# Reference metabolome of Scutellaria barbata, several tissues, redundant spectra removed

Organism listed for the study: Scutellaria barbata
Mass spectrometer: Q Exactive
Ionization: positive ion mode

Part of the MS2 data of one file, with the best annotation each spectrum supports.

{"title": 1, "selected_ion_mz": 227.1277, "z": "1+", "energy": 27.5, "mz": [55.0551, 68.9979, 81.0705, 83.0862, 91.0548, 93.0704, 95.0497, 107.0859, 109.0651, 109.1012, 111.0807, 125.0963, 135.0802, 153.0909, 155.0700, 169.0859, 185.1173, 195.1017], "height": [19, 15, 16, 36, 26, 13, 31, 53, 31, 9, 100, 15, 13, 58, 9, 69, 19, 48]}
C12H19O4+; most likely C12H18O4 as [M+H]+. No structure assigned. Class: Keto acids and derivatives. Estimated probability 0.95.
Annotated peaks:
55.0551 C4H7+ (C8H12O4 lost)
68.9979 C3HO2+ (C9H18O2 lost)
81.0705 C6H9+ (C6H10O4 lost)
83.0862 C6H11+ (C6H8O4 lost)
91.0548 C7H7+ (C5H12O4 lost)
93.0704 C7H9+ (C5H10O4 lost)
95.0497 C6H7O+ (C6H12O3 lost)
107.0859 C8H11+ (C4H8O4 lost)
109.0651 C7H9O+ (C5H10O3 lost)
109.1012 C8H13+ (C4H6O4 lost)
111.0807 C7H11O+ (C5H8O3 lost)
125.0963 C8H13O+ (C4H6O3 lost)
135.0802 C9H11O+ (C3H8O3 lost)
153.0909 C9H13O2+ (C3H6O2 lost)
155.0700 C8H11O3+ (C4H8O lost)
169.0859 C9H13O3+ (C3H6O lost)
185.1173 C10H17O3+ (C2H2O lost)
195.1017 C11H15O3+ (CH4O lost)

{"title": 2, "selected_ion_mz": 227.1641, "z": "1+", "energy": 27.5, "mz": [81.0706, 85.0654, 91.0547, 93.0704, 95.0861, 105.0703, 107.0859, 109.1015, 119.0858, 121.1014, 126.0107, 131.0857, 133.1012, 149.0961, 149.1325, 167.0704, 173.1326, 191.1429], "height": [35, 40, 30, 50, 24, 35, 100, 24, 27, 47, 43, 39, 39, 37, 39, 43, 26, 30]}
C13H23O3+; most likely C13H22O3 as [M+H]+. No structure assigned. Estimated probability 0.94.
Annotated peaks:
81.0706 C6H9+ (C7H14O3 lost)
85.0654 C5H9O+ (C8H14O2 lost)
91.0547 C7H7+ (C6H16O3 lost)
93.0704 C7H9+ (C6H14O3 lost)
95.0861 C7H11+ (C6H12O3 lost)
105.0703 C8H9+ (C5H14O3 lost)
107.0859 C8H11+ (C5H12O3 lost)
109.1015 C8H13+ (C5H10O3 lost)
119.0858 C9H11+ (C4H12O3 lost)
121.1014 C9H13+ (C4H10O3 lost)
131.0857 C10H11+ (C3H12O3 lost)
133.1012 C10H13+ (C3H10O3 lost)
149.0961 C10H13O+ (C3H10O2 lost)
149.1325 C11H17+ (C2H6O3 lost)
173.1326 C13H17+ (3 H2O lost)
191.1429 C13H19O+ (2 H2O lost)

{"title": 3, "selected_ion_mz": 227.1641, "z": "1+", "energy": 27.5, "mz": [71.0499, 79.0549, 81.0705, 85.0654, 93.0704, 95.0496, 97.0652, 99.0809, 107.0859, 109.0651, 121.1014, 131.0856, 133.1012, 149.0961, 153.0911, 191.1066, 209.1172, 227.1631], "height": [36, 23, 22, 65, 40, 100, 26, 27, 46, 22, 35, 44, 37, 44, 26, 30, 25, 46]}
C13H23O3+; most likely C13H22O3 as [M+H]+. No structure assigned. Estimated probability 0.91.
Annotated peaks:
71.0499 C4H7O+ (C9H16O2 lost)
79.0549 C6H7+ (C7H16O3 lost)
81.0705 C6H9+ (C7H14O3 lost)
85.0654 C5H9O+ (C8H14O2 lost)
93.0704 C7H9+ (C6H14O3 lost)
95.0496 C6H7O+ (C7H16O2 lost)
97.0652 C6H9O+ (C7H14O2 lost)
99.0809 C6H11O+ (C7H12O2 lost)
107.0859 C8H11+ (C5H12O3 lost)
109.0651 C7H9O+ (C6H14O2 lost)
121.1014 C9H13+ (C4H10O3 lost)
131.0856 C10H11+ (C3H12O3 lost)
133.1012 C10H13+ (C3H10O3 lost)
149.0961 C10H13O+ (C3H10O2 lost)
153.0911 C9H13O2+ (C4H10O lost)
227.1631 C13H23O3+ precursor

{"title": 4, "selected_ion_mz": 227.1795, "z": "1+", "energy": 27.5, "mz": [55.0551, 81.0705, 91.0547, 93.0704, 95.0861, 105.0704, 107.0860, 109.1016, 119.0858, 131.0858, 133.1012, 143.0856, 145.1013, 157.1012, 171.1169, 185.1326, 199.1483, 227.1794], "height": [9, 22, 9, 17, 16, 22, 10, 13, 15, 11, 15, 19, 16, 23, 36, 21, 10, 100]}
Ion formula C17H23+; adduct and structure open. Estimated probability 1.00.
Annotated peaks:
55.0551 C4H7+ (C13H16 lost)
81.0705 C6H9+ (C11H14 lost)
91.0547 C7H7+ (C10H16 lost)
93.0704 C7H9+ (C10H14 lost)
95.0861 C7H11+ (C10H12 lost)
105.0704 C8H9+ (C9H14 lost)
107.0860 C8H11+ (C9H12 lost)
109.1016 C8H13+ (C9H10 lost)
119.0858 C9H11+ (C8H12 lost)
131.0858 C10H11+ (C7H12 lost)
133.1012 C10H13+ (C7H10 lost)
143.0856 C11H11+ (C6H12 lost)
145.1013 C11H13+ (C6H10 lost)
157.1012 C12H13+ (C5H10 lost)
171.1169 C13H15+ (C4H8 lost)
185.1326 C14H17+ (C3H6 lost)
199.1483 C15H19+ (C2H4 lost)
227.1794 C17H23+ precursor

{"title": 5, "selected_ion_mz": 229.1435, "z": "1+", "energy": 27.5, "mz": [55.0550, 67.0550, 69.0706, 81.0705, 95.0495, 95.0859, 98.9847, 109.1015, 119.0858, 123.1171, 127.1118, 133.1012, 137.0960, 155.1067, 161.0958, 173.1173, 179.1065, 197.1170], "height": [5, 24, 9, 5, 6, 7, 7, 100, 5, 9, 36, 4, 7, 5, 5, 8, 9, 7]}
C12H21O4+; most likely C12H20O4 as [M+H]+. No structure assigned. Estimated probability 0.98.
Annotated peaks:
55.0550 C4H7+ (C8H14O4 lost)
67.0550 C5H7+ (C7H14O4 lost)
69.0706 C5H9+ (C7H12O4 lost)
81.0705 C6H9+ (C6H12O4 lost)
95.0495 C6H7O+ (C6H14O3 lost)
95.0859 C7H11+ (C5H10O4 lost)
109.1015 C8H13+ (C4H8O4 lost)
119.0858 C9H11+ (C3H10O4 lost)
123.1171 C9H15+ (C3H6O4 lost)
127.1118 C8H15O+ (C4H6O3 lost)
137.0960 C9H13O+ (C3H8O3 lost)
155.1067 C9H15O2+ (C3H6O2 lost)
161.0958 C11H13O+ (CH8O3 lost)
173.1173 C9H17O3+ (C3H4O lost)
179.1065 C11H15O2+ (CH6O2 lost)
197.1170 C11H17O3+ (CH4O lost)

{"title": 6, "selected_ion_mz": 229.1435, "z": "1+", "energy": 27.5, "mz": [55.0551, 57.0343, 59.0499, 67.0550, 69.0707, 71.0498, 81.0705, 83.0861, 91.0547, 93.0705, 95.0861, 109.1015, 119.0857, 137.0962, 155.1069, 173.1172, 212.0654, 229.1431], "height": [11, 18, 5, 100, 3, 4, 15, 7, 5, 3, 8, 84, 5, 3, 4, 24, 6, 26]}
C12H21O4+; most likely C12H20O4 as [M+H]+. No structure assigned. Estimated probability 0.95.
Annotated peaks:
55.0551 C4H7+ (C8H14O4 lost)
57.0343 C3H5O+ (C9H16O3 lost)
59.0499 C3H7O+ (C9H14O3 lost)
67.0550 C5H7+ (C7H14O4 lost)
81.0705 C6H9+ (C6H12O4 lost)
83.0861 C6H11+ (C6H10O4 lost)
91.0547 C7H7+ (C5H14O4 lost)
95.0861 C7H11+ (C5H10O4 lost)
109.1015 C8H13+ (C4H8O4 lost)
119.0857 C9H11+ (C3H10O4 lost)
173.1172 C9H17O3+ (C3H4O lost)
229.1431 C12H21O4+ precursor

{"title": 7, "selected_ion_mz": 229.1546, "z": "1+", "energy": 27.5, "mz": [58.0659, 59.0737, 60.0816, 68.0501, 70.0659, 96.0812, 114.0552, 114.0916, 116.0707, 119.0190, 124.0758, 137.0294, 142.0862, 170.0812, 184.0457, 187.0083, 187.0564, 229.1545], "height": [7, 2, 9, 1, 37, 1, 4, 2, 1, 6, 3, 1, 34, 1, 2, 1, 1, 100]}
Ion formula C11H21N2O3+; adduct and structure open. Class: Carboxylic acids and derivatives. Estimated probability 1.00.
Annotated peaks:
58.0659 C3H8N+ (C8H13NO3 lost)
60.0816 C3H10N+ (C8H11NO3 lost)
70.0659 C4H8N+ (C7H13NO3 lost)
114.0552 C5H8NO2+ (C6H13NO lost)
114.0916 C6H12NO+ (C5H9NO2 lost)
124.0758 C7H10NO+ (C4H11NO2 lost)
142.0862 C7H12NO2+ (C4H9NO lost)
229.1545 C11H21N2O3+ precursor
Ranked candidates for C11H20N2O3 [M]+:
Tmap, CC(C(=O)N1CCCC1C(=O)[O-])[N+](C)(C)C: 0.30
other: 0.70

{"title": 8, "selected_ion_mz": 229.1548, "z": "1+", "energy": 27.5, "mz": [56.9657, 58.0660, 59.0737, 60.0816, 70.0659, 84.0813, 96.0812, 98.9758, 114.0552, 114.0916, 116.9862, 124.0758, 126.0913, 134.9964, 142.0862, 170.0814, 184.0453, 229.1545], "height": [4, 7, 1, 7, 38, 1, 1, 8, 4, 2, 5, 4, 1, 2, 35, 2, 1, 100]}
Ion formula C11H21N2O3+; adduct and structure open. Class: Carboxylic acids and derivatives. Estimated probability 1.00.
Annotated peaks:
58.0660 C3H8N+ (C8H13NO3 lost)
60.0816 C3H10N+ (C8H11NO3 lost)
70.0659 C4H8N+ (C7H13NO3 lost)
114.0552 C5H8NO2+ (C6H13NO lost)
114.0916 C6H12NO+ (C5H9NO2 lost)
124.0758 C7H10NO+ (C4H11NO2 lost)
142.0862 C7H12NO2+ (C4H9NO lost)
170.0814 C8H12NO3+ (C3H9N lost)
229.1545 C11H21N2O3+ precursor
Ranked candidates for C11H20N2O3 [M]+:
Tmap, CC(C(=O)N1CCCC1C(=O)[O-])[N+](C)(C)C: 0.30
other: 0.70

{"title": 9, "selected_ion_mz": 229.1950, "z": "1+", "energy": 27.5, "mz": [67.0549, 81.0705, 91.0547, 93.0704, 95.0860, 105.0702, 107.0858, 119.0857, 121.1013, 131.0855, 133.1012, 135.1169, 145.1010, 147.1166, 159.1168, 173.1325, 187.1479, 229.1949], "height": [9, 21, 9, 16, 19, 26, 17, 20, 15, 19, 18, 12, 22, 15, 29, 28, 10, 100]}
Ion formula C17H25+; adduct and structure open. Estimated probability 1.00.
Annotated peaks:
67.0549 C5H7+ (C12H18 lost)
81.0705 C6H9+ (C11H16 lost)
91.0547 C7H7+ (C10H18 lost)
93.0704 C7H9+ (C10H16 lost)
95.0860 C7H11+ (C10H14 lost)
105.0702 C8H9+ (C9H16 lost)
107.0858 C8H11+ (C9H14 lost)
119.0857 C9H11+ (C8H14 lost)
121.1013 C9H13+ (C8H12 lost)
131.0855 C10H11+ (C7H14 lost)
133.1012 C10H13+ (C7H12 lost)
135.1169 C10H15+ (C7H10 lost)
145.1010 C11H13+ (C6H12 lost)
147.1166 C11H15+ (C6H10 lost)
159.1168 C12H15+ (C5H10 lost)
173.1325 C13H17+ (C4H8 lost)
187.1479 C14H19+ (C3H6 lost)
229.1949 C17H25+ precursor

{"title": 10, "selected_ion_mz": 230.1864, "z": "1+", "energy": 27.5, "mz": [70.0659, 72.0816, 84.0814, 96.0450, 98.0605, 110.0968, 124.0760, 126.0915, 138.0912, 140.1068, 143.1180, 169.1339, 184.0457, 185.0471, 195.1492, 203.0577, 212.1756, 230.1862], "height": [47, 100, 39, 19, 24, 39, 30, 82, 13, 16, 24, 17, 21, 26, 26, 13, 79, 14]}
Ion formula C11H24N3O2+; adduct and structure open. Estimated probability 0.92.
Annotated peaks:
70.0659 C4H8N+ (C7H16N2O2 lost)
72.0816 C4H10N+ (C7H14N2O2 lost)
84.0814 C5H10N+ (C6H14N2O2 lost)
96.0450 C5H6NO+ (C6H18N2O lost)
98.0605 C5H8NO+ (C6H16N2O lost)
110.0968 C7H12N+ (C4H12N2O2 lost)
124.0760 C7H10NO+ (C4H14N2O lost)
126.0915 C7H12NO+ (C4H12N2O lost)
138.0912 C8H12NO+ (C3H12N2O lost)
140.1068 C8H14NO+ (C3H10N2O lost)
143.1180 C7H15N2O+ (C4H9NO lost)
169.1339 C9H17N2O+ (C2H7NO lost)
195.1492 C11H19N2O+ (H2O + NH3 lost)
212.1756 C11H22N3O+ (H2O lost)
230.1862 C11H24N3O2+ precursor

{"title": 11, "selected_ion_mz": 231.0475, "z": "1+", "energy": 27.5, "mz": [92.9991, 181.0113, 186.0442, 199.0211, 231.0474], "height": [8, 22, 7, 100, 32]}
C7H12NaO7+; most likely C7H12O7 as [M+Na]+. No structure assigned. Estimated probability 0.91.
Annotated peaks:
199.0211 C6H8NaO6+ (CH4O lost)
231.0474 C7H12NaO7+ precursor
Ranked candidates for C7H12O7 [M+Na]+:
methyl beta-glucuronoside, COC1OC(C(=O)O)C(O)C(O)C1O: 0.40
4-o-methyl-alpha-glucuronic acid, COC1C(C(=O)O)OC(O)C(O)C1O: 0.05
other: 0.55

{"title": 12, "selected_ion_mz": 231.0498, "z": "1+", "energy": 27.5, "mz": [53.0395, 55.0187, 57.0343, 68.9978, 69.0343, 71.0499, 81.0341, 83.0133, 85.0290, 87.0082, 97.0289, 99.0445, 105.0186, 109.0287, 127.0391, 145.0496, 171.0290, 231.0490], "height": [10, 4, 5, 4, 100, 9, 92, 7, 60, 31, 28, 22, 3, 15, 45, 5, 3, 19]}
Ion formula C9H11O7+; adduct and structure open. Estimated probability 0.99.
Annotated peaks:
53.0395 C4H5+ (C5H6O7 lost)
55.0187 C3H3O+ (C6H8O6 lost)
57.0343 C3H5O+ (C6H6O6 lost)
69.0343 C4H5O+ (C5H6O6 lost)
71.0499 C4H7O+ (C5H4O6 lost)
81.0341 C5H5O+ (C4H6O6 lost)
83.0133 C4H3O2+ (C5H8O5 lost)
85.0290 C4H5O2+ (C5H6O5 lost)
87.0082 C3H3O3+ (C6H8O4 lost)
97.0289 C5H5O2+ (C4H6O5 lost)
99.0445 C5H7O2+ (C4H4O5 lost)
109.0287 C6H5O2+ (C3H6O5 lost)
127.0391 C6H7O3+ (C3H4O4 lost)
145.0496 C6H9O4+ (C3H2O3 lost)
231.0490 C9H11O7+ precursor
Ranked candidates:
O=C(O)CC(=O)OCC1OC(O)C(O)C(O)C1O as [M+H-2H2O]+: 0.44
O=C1CC(=O)OC2C(O)C(O)OC(CO1)C2O as [M+H-H2O]+: 0.05
other: 0.51

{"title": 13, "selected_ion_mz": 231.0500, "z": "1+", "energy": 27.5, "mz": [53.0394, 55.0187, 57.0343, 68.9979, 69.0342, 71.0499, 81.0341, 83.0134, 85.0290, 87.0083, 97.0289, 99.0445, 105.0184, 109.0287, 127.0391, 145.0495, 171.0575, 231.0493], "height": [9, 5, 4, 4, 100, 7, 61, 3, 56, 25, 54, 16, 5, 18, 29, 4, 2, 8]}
Ion formula C9H11O7+; adduct and structure open. Estimated probability 0.99.
Annotated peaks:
53.0394 C4H5+ (C5H6O7 lost)
55.0187 C3H3O+ (C6H8O6 lost)
69.0342 C4H5O+ (C5H6O6 lost)
71.0499 C4H7O+ (C5H4O6 lost)
81.0341 C5H5O+ (C4H6O6 lost)
85.0290 C4H5O2+ (C5H6O5 lost)
87.0083 C3H3O3+ (C6H8O4 lost)
97.0289 C5H5O2+ (C4H6O5 lost)
99.0445 C5H7O2+ (C4H4O5 lost)
105.0184 C3H5O4+ (C6H6O3 lost)
109.0287 C6H5O2+ (C3H6O5 lost)
127.0391 C6H7O3+ (C3H4O4 lost)
231.0493 C9H11O7+ precursor
Ranked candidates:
O=C(O)CC(=O)OCC1OC(O)C(O)C(O)C1O as [M+H-2H2O]+: 0.44
O=C1CC(=O)OC2C(O)C(O)OC(CO1)C2O as [M+H-H2O]+: 0.05
other: 0.51

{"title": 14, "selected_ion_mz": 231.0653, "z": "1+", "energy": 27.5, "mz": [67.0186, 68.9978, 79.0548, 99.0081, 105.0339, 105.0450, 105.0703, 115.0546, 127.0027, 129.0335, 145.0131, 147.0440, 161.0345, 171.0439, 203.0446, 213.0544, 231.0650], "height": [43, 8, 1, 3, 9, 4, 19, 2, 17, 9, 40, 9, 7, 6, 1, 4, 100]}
C13H11O4+; most likely C13H10O4 as [M+H]+. No structure assigned. Estimated probability 0.95.
Annotated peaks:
67.0186 C4H3O+ (C9H8O3 lost)
68.9978 C3HO2+ (C10H10O2 lost)
99.0081 C4H3O3+ (C9H8O lost)
105.0339 C7H5O+ (C6H6O3 lost)
115.0546 C9H7+ (C4H4O4 lost)
127.0027 C5H3O4+ (C8H8 lost)
129.0335 C9H5O+ (C4H6O3 lost)
147.0440 C9H7O2+ (C4H4O2 lost)
171.0439 C11H7O2+ (C2H4O2 lost)
213.0544 C13H9O3+ (H2O lost)
231.0650 C13H11O4+ precursor
Ranked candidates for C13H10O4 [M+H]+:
3-[(E)-1-hydroxy-3-phenylprop-2-enylidene]oxolane-2,4-dione, O=C1COC(=O)C1=C(O)C=Cc1ccccc1: 0.20
3-acetyl-4-hydroxy-6-phenyl-2h-pyran-2-one, CC(=O)c1c(O)cc(-c2ccccc2)oc1=O: 0.09
3-acetyl-5-benzylidene-4-hydroxyfuran-2-one, CC(=O)C1=C(O)C(=Cc2ccccc2)OC1=O: 0.05
O=C1CC(c2ccccc2)OC2=C1C(=O)OC2 (in silico): 0.03
other: 0.63

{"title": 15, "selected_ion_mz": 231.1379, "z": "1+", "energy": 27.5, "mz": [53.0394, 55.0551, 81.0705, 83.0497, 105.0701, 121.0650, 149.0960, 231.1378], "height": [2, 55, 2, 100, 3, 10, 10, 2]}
Ion formula C15H19O2+; adduct and structure open. Estimated probability 1.00.
Annotated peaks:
55.0551 C4H7+ (C11H12O2 lost)
83.0497 C5H7O+ (C10H12O lost)
121.0650 C8H9O+ (C7H10O lost)
149.0960 C10H13O+ (C5H6O lost)
231.1378 C15H19O2+ precursor

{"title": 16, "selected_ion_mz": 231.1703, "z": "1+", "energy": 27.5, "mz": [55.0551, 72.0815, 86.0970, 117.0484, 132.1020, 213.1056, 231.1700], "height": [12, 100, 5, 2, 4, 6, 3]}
C11H23N2O3+; most likely C11H22N2O3 as [M+H]+. No structure assigned. Class: Carboxylic acids and derivatives. Estimated probability 1.00.
Annotated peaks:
55.0551 C4H7+ (C7H16N2O3 lost)
72.0815 C4H10N+ (C7H13NO3 lost)
86.0970 C5H12N+ (C6H11NO3 lost)
231.1700 C11H23N2O3+ precursor
Ranked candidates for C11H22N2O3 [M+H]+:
Valylleucine, CC(C)CC(NC(=O)C(N)C(C)C)C(=O)O: 0.08
ValylIsoleucine, CCC(C)C(NC(=O)C(N)C(C)C)C(=O)O: 0.05
other: 0.87

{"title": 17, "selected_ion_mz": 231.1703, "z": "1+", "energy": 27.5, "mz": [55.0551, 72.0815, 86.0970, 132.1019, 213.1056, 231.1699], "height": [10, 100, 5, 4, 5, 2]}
C11H23N2O3+; most likely C11H22N2O3 as [M+H]+. No structure assigned. Class: Carboxylic acids and derivatives. Estimated probability 1.00.
Annotated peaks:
55.0551 C4H7+ (C7H16N2O3 lost)
72.0815 C4H10N+ (C7H13NO3 lost)
86.0970 C5H12N+ (C6H11NO3 lost)
231.1699 C11H23N2O3+ precursor
Ranked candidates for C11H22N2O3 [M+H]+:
Valylleucine, CC(C)CC(NC(=O)C(N)C(C)C)C(=O)O: 0.08
ValylIsoleucine, CCC(C)C(NC(=O)C(N)C(C)C)C(=O)O: 0.05
other: 0.87

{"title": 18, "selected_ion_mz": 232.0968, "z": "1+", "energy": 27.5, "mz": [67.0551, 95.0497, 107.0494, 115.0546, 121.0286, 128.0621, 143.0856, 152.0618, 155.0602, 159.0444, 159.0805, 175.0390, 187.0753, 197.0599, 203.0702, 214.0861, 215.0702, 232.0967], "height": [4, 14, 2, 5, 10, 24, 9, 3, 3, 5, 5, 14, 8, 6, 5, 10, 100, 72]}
Ion formula C13H14NO3+; adduct and structure open. Estimated probability 0.99.
Annotated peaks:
95.0497 C6H7O+ (C7H7NO2 lost)
115.0546 C9H7+ (C4H7NO3 lost)
121.0286 C7H5O2+ (C6H9NO lost)
128.0621 C10H8+•
143.0856 C11H11+ (C2H3NO3 lost)
159.0444 C10H7O2+ (C3H7NO lost)
159.0805 C11H11O+ (C2H3NO2 lost)
175.0390 C10H7O3+ (C3H7N lost)
187.0753 C12H11O2+ (CH3NO lost)
197.0599 C13H9O2+ (H2O + NH3 lost)
203.0702 C12H11O3+ (CH3N lost)
214.0861 C13H12NO2+ (H2O lost)
215.0702 C13H11O3+ (NH3 lost)
232.0967 C13H14NO3+ precursor

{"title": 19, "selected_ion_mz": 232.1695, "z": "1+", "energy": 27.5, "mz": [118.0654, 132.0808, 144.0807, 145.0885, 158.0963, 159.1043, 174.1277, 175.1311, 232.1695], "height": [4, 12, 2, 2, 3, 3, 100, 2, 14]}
C15H22NO+; most likely C15H21NO as [M+H]+. No structure assigned. Estimated probability 0.89.
Annotated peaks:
132.0808 C9H10N+ (C6H12O lost)
174.1277 C12H16N+ (C3H6O lost)
232.1695 C15H22NO+ precursor

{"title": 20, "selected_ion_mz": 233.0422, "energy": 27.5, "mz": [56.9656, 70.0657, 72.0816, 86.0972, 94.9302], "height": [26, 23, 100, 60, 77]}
Not annotated.

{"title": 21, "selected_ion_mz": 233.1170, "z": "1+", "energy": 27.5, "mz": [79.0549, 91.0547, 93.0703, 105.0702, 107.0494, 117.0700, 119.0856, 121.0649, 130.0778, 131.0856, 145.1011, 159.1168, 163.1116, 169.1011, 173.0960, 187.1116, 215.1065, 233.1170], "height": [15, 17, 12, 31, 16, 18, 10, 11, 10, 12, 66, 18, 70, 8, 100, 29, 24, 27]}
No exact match. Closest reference: 7alpha-Hydroxydehydrocostus lactone, C=C1CCC2(O)C(=C)C(=O)OC2C2C(=C)CCC12 ([M+H]+ 247.1329), shifted by -14.0157 (-CH2). So [M+H]+ of C14H16O3. Suggests one CH2 fewer (demethylated form or lower homolog). Treat the relationship as a lead only.
Annotated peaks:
79.0549 C6H7+ (C8H10O3 lost)
91.0547 C7H7+ (C7H10O3 lost)
93.0703 C7H9+ (C7H8O3 lost)
105.0702 C8H9+ (C6H8O3 lost)
107.0494 C7H7O+ (C7H10O2 lost)
117.0700 C9H9+ (C5H8O3 lost)
119.0856 C9H11+ (C5H6O3 lost)
121.0649 C8H9O+ (C6H8O2 lost)
131.0856 C10H11+ (C4H6O3 lost)
145.1011 C11H13+ (C3H4O3 lost)
159.1168 C12H15+ (C2H2O3 lost)
163.1116 C11H15O+ (C3H2O2 lost)
169.1011 C13H13+ (CH2O2 + H2O lost)
173.0960 C12H13O+ (C2H4O2 lost)
187.1116 C13H15O+ (CH2O2 lost)
215.1065 C14H15O2+ (H2O lost)
233.1170 C14H17O3+ precursor

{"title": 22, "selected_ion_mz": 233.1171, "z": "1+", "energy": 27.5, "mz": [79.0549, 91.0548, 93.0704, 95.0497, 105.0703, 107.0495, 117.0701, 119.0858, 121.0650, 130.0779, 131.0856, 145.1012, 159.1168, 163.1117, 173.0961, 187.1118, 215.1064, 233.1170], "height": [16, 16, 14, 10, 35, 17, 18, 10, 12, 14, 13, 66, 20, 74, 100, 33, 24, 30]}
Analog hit: Leucodin | CC1=C2C(=O)CC(C)=C2C2OC(=O)C(C)C2CC1 | [M+H]+ | delta -14.0157 | -CH2. So [M+H]+ of C14H16O3. Probably one CH2 fewer (demethylated form or lower homolog); the site is not known. The formula is firmer than the structure.
Annotated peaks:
79.0549 C6H7+ (C8H10O3 lost)
91.0548 C7H7+ (C7H10O3 lost)
93.0704 C7H9+ (C7H8O3 lost)
95.0497 C6H7O+ (C8H10O2 lost)
105.0703 C8H9+ (C6H8O3 lost)
107.0495 C7H7O+ (C7H10O2 lost)
117.0701 C9H9+ (C5H8O3 lost)
119.0858 C9H11+ (C5H6O3 lost)
121.0650 C8H9O+ (C6H8O2 lost)
130.0779 C10H10+•
131.0856 C10H11+ (C4H6O3 lost)
145.1012 C11H13+ (C3H4O3 lost)
159.1168 C12H15+ (C2H2O3 lost)
163.1117 C11H15O+ (C3H2O2 lost)
173.0961 C12H13O+ (C2H4O2 lost)
187.1118 C13H15O+ (CH2O2 lost)
215.1064 C14H15O2+ (H2O lost)
233.1170 C14H17O3+ precursor

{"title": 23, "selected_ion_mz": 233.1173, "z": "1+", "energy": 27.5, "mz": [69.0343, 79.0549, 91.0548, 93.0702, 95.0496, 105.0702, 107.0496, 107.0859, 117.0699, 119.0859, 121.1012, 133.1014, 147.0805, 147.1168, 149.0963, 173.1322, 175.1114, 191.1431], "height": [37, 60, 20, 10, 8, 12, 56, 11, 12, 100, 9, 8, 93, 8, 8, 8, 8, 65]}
Ion formula C14H17O3+; adduct and structure open. Estimated probability 0.98.
Annotated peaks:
69.0343 C4H5O+ (C10H12O2 lost)
79.0549 C6H7+ (C8H10O3 lost)
91.0548 C7H7+ (C7H10O3 lost)
93.0702 C7H9+ (C7H8O3 lost)
95.0496 C6H7O+ (C8H10O2 lost)
105.0702 C8H9+ (C6H8O3 lost)
107.0496 C7H7O+ (C7H10O2 lost)
107.0859 C8H11+ (C6H6O3 lost)
117.0699 C9H9+ (C5H8O3 lost)
119.0859 C9H11+ (C5H6O3 lost)
121.1012 C9H13+ (C5H4O3 lost)
133.1014 C10H13+ (C4H4O3 lost)
147.0805 C10H11O+ (C4H6O2 lost)
147.1168 C11H15+ (C3H2O3 lost)
149.0963 C10H13O+ (C4H4O2 lost)
175.1114 C12H15O+ (C2H2O2 lost)
Ranked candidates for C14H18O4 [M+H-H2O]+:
(3-hydroxy-6-oxo-1-adamantyl) 2-methylprop-2-enoate, C=C(C)C(=O)OC12CC3CC(O)(CC(C1)C3=O)C2: 0.07
bis(prop-2-enyl) cyclohex-4-ene-1,2-dicarboxylate, C=CCOC(=O)C1CC=CCC1C(=O)OCC=C: 0.06
other: 0.87

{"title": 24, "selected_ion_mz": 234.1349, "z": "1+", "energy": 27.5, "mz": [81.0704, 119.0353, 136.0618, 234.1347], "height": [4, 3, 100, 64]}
Ion formula C11H16N5O+; adduct and structure open. Class: Imidazopyrimidines. Estimated probability 0.99.
Annotated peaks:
81.0704 C6H9+ (C5H7N5O lost)
136.0618 C5H6N5+ (C6H10O lost)
234.1347 C11H16N5O+ precursor

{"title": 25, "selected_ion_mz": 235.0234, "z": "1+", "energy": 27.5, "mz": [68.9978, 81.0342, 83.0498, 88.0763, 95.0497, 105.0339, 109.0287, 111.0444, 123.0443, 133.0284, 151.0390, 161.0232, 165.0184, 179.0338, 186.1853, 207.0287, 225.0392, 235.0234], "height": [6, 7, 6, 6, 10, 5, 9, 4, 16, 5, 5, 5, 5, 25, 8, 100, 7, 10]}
C11H7O6+; most likely C11H6O6 as [M+H]+. No structure assigned. Estimated probability 0.83.
Annotated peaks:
68.9978 C3HO2+ (C8H6O4 lost)
105.0339 C7H5O+ (C4H2O5 lost)
133.0284 C8H5O2+ (C3H2O4 lost)
151.0390 C8H7O3+ (C3O3 lost)
161.0232 C9H5O3+ (C2H2O3 lost)
165.0184 C8H5O4+ (C3H2O2 lost)
179.0338 C9H7O4+ (C2O2 lost)
207.0287 C10H7O5+ (CO lost)
235.0234 C11H7O6+ precursor

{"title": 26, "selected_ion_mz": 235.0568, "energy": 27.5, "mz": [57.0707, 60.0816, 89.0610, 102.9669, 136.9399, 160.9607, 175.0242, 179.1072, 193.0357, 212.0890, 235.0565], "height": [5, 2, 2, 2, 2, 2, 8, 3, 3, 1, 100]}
Unassigned.

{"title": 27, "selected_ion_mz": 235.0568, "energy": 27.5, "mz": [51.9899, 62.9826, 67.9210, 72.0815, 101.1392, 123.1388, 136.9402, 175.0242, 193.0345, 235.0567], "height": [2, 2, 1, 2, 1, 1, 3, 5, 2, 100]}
Unknown.

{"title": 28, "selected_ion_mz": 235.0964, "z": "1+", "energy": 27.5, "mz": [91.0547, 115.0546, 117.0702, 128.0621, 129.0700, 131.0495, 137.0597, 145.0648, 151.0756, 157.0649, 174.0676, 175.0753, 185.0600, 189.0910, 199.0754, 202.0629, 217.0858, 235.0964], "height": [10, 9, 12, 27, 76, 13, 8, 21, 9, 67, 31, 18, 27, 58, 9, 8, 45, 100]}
Ion formula C13H15O4+; adduct and structure open. Estimated probability 1.00.
Annotated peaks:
91.0547 C7H7+ (C6H8O4 lost)
115.0546 C9H7+ (C4H8O4 lost)
117.0702 C9H9+ (C4H6O4 lost)
128.0621 C10H8+•
129.0700 C10H9+ (C3H6O4 lost)
131.0495 C9H7O+ (C4H8O3 lost)
137.0597 C8H9O2+ (C5H6O2 lost)
145.0648 C10H9O+ (C3H6O3 lost)
151.0756 C9H11O2+ (C4H4O2 lost)
157.0649 C11H9O+ (C2H6O3 lost)
174.0676 C11H10O2+•
175.0753 C11H11O2+ (C2H4O2 lost)
185.0600 C12H9O2+ (CH6O2 lost)
189.0910 C12H13O2+ (CH2O2 lost)
199.0754 C13H11O2+ (2 H2O lost)
202.0629 C12H10O3+•
217.0858 C13H13O3+ (H2O lost)
235.0964 C13H15O4+ precursor

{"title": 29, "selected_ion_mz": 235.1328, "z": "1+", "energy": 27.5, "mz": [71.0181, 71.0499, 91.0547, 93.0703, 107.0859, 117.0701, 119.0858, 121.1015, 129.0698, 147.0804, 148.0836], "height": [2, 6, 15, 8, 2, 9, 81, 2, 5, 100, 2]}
Ion formula C14H19O3+; adduct and structure open. Estimated probability 1.00.
Annotated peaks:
71.0499 C4H7O+ (C10H12O2 lost)
91.0547 C7H7+ (C7H12O3 lost)
93.0703 C7H9+ (C7H10O3 lost)
117.0701 C9H9+ (C5H10O3 lost)
119.0858 C9H11+ (C5H8O3 lost)
129.0698 C10H9+ (C4H10O3 lost)
147.0804 C10H11O+ (C4H8O2 lost)
